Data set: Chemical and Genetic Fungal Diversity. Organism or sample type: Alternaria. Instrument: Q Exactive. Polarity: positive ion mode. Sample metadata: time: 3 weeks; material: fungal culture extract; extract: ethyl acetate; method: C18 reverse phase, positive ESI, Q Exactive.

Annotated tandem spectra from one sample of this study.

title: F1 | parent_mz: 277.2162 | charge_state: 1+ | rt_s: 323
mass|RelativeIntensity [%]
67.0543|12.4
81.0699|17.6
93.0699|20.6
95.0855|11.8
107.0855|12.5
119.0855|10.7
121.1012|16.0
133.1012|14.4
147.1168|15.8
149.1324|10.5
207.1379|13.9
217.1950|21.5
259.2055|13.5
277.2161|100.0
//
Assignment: Ion formula C18H29O2+; adduct and structure open. Likely class: Fatty Acyls. (p = 1.00).
Peak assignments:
  67.0543: C5H7+
  81.0699: C6H9+
  93.0699: C7H9+
  95.0855: C7H11+
  107.0855: C8H11+
  119.0855: C9H11+
  121.1012: C9H13+
  133.1012: C10H13+
  147.1168: C11H15+
  149.1324: C11H17+
  207.1379: C13H19O2+
  217.1950: C16H25+
  259.2055: C18H27O+
  277.2161: C18H29O2+ precursor

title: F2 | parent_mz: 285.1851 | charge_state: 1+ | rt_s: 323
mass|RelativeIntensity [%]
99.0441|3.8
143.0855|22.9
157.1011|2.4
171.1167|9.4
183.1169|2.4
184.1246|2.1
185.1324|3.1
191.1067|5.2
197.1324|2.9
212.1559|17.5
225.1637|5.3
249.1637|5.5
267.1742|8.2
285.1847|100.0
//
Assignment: Ion formula C19H25O2+; adduct and structure open. (p = 0.96).
Peak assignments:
  99.0441: C5H7O2+
  143.0855: C11H11+
  157.1011: C12H13+
  171.1167: C13H15+
  183.1169: C14H15+
  185.1324: C14H17+
  191.1067: C12H15O2+
  197.1324: C15H17+
  212.1559: C16H20+•
  225.1637: C17H21+
  249.1637: C19H21+
  267.1742: C19H23O+
  285.1847: C19H25O2+ precursor

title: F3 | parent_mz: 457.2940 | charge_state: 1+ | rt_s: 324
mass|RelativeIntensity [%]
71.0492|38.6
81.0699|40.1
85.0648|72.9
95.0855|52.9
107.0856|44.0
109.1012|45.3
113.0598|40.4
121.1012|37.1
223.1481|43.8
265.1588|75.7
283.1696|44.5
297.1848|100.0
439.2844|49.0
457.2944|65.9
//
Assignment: Ion formula C28H41O5+; adduct and structure open. (p = 0.95).
Peak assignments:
  71.0492: C4H7O+
  81.0699: C6H9+
  85.0648: C5H9O+
  95.0855: C7H11+
  107.0856: C8H11+
  109.1012: C8H13+
  113.0598: C6H9O2+
  121.1012: C9H13+
  223.1481: C17H19+
  265.1588: C19H21O+
  283.1696: C19H23O2+
  297.1848: C20H25O2+
  439.2844: C28H39O4+
  457.2944: C28H41O5+ precursor

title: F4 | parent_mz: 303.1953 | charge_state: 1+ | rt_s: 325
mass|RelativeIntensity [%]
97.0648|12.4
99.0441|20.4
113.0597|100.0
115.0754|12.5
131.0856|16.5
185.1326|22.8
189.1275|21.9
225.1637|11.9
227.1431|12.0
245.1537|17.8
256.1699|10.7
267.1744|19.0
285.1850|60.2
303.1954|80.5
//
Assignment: Ion formula C19H27O3+; adduct and structure open. (p = 1.00).
Peak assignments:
  97.0648: C6H9O+
  99.0441: C5H7O2+
  113.0597: C6H9O2+
  115.0754: C6H11O2+
  131.0856: C10H11+
  185.1326: C14H17+
  189.1275: C13H17O+
  225.1637: C17H21+
  227.1431: C16H19O+
  245.1537: C16H21O2+
  267.1744: C19H23O+
  285.1850: C19H25O2+
  303.1954: C19H27O3+ precursor

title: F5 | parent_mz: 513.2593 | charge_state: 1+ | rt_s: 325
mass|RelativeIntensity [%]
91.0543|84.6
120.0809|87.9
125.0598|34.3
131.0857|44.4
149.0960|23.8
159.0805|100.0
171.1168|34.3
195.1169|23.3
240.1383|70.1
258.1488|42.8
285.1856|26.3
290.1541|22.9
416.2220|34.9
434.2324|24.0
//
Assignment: Level 3: C28H33NO7 | [M+NH4]+ | Cytochalasine or isomer | C1(Cc2ccccc2)NC(=O)C23OC(=O)OC=CC(C)(O)C(=O)C(C)CC=CC2C2OC2(C)C(C)C13. (Alkaloids and derivatives > Cytochalasans).
Peak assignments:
  91.0543: C7H7+
  120.0809: C8H10N+
  125.0598: C7H9O2+
  131.0857: C10H11+
  159.0805: C11H11O+
  171.1168: C13H15+
  195.1169: C15H15+
  240.1383: C16H18NO+
  258.1488: C16H20NO2+
  290.1541: C20H20NO+
  416.2220: C27H30NO3+
  434.2324: C27H32NO4+

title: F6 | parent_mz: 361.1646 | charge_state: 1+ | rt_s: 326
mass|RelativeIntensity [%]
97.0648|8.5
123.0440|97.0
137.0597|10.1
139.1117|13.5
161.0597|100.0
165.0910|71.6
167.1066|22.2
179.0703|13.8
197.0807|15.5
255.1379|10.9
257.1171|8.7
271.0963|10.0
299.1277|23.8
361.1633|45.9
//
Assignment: Ion formula C20H25O6+; adduct and structure open. (p = 1.00).
Peak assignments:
  97.0648: C6H9O+
  123.0440: C7H7O2+
  137.0597: C8H9O2+
  139.1117: C9H15O+
  161.0597: C10H9O2+
  165.0910: C10H13O2+
  167.1066: C10H15O2+
  179.0703: C10H11O3+
  197.0807: C10H13O4+
  255.1379: C17H19O2+
  257.1171: C16H17O3+
  271.0963: C16H15O4+
  299.1277: C18H19O4+
  361.1633: C20H25O6+ precursor

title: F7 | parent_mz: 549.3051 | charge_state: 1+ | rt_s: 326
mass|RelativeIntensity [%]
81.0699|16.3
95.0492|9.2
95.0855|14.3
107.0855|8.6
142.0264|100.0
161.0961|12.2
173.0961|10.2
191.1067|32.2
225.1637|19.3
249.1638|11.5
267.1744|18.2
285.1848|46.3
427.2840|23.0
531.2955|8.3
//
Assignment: Tentative composition C30H45O9+. (p = 0.87).
Peak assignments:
  81.0699: C6H9+
  95.0492: C6H7O+
  95.0855: C7H11+
  107.0855: C8H11+
  142.0264: C6H6O4+•
  161.0961: C11H13O+
  173.0961: C12H13O+
  191.1067: C12H15O2+
  225.1637: C17H21+
  249.1638: C19H21+
  267.1744: C19H23O+
  285.1848: C19H25O2+
  427.2840: C27H39O4+
  531.2955: C30H43O8+

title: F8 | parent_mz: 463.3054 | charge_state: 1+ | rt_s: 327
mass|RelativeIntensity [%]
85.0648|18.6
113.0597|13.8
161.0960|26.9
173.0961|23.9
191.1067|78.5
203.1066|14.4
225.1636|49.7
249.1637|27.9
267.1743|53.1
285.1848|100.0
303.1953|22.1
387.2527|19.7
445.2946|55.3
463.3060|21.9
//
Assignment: Ion formula C27H43O6+; adduct and structure open. Likely class: Steroids and steroid derivatives. (p = 1.00).
Peak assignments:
  85.0648: C5H9O+
  113.0597: C6H9O2+
  161.0960: C11H13O+
  173.0961: C12H13O+
  191.1067: C12H15O2+
  203.1066: C13H15O2+
  225.1636: C17H21+
  249.1637: C19H21+
  285.1848: C19H25O2+
  303.1953: C19H27O3+
  387.2527: C24H35O4+
  445.2946: C27H41O5+
  463.3060: C27H43O6+ precursor

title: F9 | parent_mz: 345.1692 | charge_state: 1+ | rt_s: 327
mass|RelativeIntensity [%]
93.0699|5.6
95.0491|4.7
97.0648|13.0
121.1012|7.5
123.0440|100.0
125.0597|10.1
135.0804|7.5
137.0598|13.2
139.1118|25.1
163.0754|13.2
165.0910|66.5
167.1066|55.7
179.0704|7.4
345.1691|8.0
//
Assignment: Ion formula C20H25O5+; adduct and structure open. (p = 1.00).
Peak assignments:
  93.0699: C7H9+
  95.0491: C6H7O+
  97.0648: C6H9O+
  121.1012: C9H13+
  123.0440: C7H7O2+
  125.0597: C7H9O2+
  135.0804: C9H11O+
  137.0598: C8H9O2+
  139.1118: C9H15O+
  163.0754: C10H11O2+
  165.0910: C10H13O2+
  167.1066: C10H15O2+
  179.0704: C10H11O3+
  345.1691: C20H25O5+ precursor

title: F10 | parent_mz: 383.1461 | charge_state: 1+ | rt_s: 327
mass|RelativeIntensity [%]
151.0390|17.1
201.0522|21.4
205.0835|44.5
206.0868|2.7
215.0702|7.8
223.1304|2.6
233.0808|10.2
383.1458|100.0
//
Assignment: Likely formula C20H24O6 ([M+Na]+, ion C20H24NaO6+). (p = 0.97).
Peak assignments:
  151.0390: C8H7O3+
  201.0522: C10H10NaO3+
  205.0835: C10H14NaO3+
  215.0702: C13H11O3+
  233.0808: C13H13O4+
  383.1458: C20H24NaO6+ precursor

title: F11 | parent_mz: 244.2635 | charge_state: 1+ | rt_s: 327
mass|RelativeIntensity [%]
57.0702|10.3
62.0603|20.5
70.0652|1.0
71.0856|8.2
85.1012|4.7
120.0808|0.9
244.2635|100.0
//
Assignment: Likely formula C15H33NO ([M+H]+, ion C15H34NO+). (p = 0.99).
Peak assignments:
  57.0702: C4H9+
  62.0603: C2H8NO+
  70.0652: C4H8N+
  71.0856: C5H11+
  85.1012: C6H13+
  244.2635: C15H34NO+ precursor
Structure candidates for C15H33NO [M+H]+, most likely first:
  16% 2-(tridecan-2-ylamino)ethanol, CCCCCCCCCCCC(C)NCCO
  84% none of these

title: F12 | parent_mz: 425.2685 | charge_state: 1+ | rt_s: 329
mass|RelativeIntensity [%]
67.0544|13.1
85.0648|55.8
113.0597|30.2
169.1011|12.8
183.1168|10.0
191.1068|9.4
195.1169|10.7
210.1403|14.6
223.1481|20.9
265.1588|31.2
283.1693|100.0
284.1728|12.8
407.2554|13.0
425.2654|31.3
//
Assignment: Ion formula C27H37O4+; adduct and structure open. (p = 1.00).
Peak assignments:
  67.0544: C5H7+
  85.0648: C5H9O+
  113.0597: C6H9O2+
  169.1011: C13H13+
  183.1168: C14H15+
  191.1068: C12H15O2+
  195.1169: C15H15+
  210.1403: C16H18+•
  223.1481: C17H19+
  265.1588: C19H21O+
  283.1693: C19H23O2+
  425.2654: C27H37O4+ precursor
